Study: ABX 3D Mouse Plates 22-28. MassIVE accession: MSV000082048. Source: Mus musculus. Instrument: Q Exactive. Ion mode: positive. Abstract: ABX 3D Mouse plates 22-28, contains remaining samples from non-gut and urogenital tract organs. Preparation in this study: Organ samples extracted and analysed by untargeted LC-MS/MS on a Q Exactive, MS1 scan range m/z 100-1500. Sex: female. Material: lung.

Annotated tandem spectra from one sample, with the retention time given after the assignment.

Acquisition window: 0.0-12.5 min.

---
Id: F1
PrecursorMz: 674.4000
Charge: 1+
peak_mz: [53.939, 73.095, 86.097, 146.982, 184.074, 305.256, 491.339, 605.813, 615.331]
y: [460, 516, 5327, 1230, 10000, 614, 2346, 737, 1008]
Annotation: The ion is C32H62NNaO10P+. Likely class: Glycerophospholipids. Another ion of the same compound would help confirm this. Estimated probability 0.96. Retention 6.75 min.
Annotated peaks: 491.339 C29H47O6+ | 146.982 C2H5NaO4P+ | 86.097 C5H12N+

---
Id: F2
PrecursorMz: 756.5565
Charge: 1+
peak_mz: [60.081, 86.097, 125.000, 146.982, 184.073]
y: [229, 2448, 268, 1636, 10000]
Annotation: [M+H]+ of PC 34:3, C42H78NO8P. Estimated probability 0.95. Retention 8.81 min.
Annotated peaks: 184.073 C5H15NO4P+ | 86.097 C5H12N+

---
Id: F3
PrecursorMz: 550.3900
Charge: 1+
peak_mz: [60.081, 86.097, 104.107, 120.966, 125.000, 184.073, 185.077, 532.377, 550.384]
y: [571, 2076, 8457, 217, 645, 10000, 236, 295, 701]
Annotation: The ion is C28H57NO7P+. Likely class: Glycerophospholipids. Estimated probability 1.00. Retention 6.99 min.
Annotated peaks: 550.384 C28H57NO7P+ precursor | 184.073 C5H15NO4P+ | 125.000 C2H6O4P+ | 104.107 C5H14NO+ | 86.097 C5H12N+ | 60.081 C3H10N+

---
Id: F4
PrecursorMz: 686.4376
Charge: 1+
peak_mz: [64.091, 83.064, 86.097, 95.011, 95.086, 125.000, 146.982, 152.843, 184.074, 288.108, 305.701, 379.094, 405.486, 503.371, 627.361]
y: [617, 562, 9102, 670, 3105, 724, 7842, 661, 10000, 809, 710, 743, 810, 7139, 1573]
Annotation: The ion is C34H66NNaO9P+. Likely class: Glycerophospholipids. Estimated probability 0.93. Retention 7.71 min.
Annotated peaks: 627.361 C31H57NaO9P+ loss of C3H9N | 146.982 C2H5NaO4P+ | 95.086 C7H11+ | 95.011 C3H4NaO2+ | 86.097 C5H12N+

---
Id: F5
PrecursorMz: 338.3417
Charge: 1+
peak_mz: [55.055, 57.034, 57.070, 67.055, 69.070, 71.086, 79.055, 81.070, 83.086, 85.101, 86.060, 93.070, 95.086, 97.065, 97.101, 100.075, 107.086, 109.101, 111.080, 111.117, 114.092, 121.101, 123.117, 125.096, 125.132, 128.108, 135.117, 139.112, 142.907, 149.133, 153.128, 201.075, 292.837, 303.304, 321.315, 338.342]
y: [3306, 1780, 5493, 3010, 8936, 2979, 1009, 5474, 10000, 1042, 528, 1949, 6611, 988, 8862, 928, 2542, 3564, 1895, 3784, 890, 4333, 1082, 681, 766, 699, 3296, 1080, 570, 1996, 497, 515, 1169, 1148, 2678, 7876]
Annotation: The ion is C22H44NO+. Likely class: Fatty Acyls. Estimated probability 1.00. Retention 7.63 min.
Annotated peaks: 338.342 C22H44NO+ precursor | 321.315 C22H41O+ loss of NH3 | 303.304 C22H39+ loss of H2O + NH3 | 153.128 C10H17O+ | 149.133 C11H17+ | 139.112 C9H15O+ | 135.117 C10H15+ | 128.108 C7H14NO+ | 125.132 C9H17+ | 125.096 C8H13O+ | 123.117 C9H15+ | 121.101 C9H13+ | 114.092 C6H12NO+ | 111.117 C8H15+ | 111.080 C7H11O+ | 109.101 C8H13+ | 107.086 C8H11+ | 100.075 C5H10NO+ | 97.101 C7H13+ | 97.065 C6H9O+ | 95.086 C7H11+ | 93.070 C7H9+ | 86.060 C4H8NO+ | 85.101 C6H13+ | 83.086 C6H11+ | 81.070 C6H9+ | 79.055 C6H7+ | 71.086 C5H11+ | 69.070 C5H9+ | 67.055 C5H7+ | 57.070 C4H9+ | 57.034 C3H5O+ | 55.055 C4H7+
